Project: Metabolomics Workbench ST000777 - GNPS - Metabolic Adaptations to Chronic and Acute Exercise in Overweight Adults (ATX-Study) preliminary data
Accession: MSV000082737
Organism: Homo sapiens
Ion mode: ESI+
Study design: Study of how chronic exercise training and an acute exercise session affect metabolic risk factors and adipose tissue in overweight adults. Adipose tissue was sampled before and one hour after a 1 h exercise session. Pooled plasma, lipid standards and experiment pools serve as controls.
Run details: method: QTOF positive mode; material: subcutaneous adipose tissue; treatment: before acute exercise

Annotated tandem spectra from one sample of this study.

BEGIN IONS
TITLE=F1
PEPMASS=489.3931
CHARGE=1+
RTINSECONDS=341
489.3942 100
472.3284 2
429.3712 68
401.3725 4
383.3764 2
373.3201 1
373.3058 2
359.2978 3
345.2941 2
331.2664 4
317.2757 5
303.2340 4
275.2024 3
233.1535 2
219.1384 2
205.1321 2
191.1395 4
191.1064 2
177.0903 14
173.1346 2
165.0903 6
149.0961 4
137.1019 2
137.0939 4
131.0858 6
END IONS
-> Composition C31H53O4+; not identified further.
Peak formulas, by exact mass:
  131.0858 = C10H11+
  149.0961 = C10H13O+
  165.0903 = C10H13O2+
  177.0903 = C11H13O2+
  429.3712 = C29H49O2+ loss of C2H4O2
  489.3942 = precursor

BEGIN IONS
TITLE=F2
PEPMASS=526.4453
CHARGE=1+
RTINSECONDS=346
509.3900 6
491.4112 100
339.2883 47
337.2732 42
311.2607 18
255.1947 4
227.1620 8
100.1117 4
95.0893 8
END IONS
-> Ion formula probably C31H60NO5+.
Peak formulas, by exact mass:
  255.1947 = C15H27O3+
  337.2732 = C21H37O3+
  339.2883 = C21H39O3+
  491.4112 = C31H55O4+ loss of H2O + NH3

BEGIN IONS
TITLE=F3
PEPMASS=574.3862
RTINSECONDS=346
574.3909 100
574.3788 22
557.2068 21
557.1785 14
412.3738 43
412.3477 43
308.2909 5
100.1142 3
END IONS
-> Unassigned.
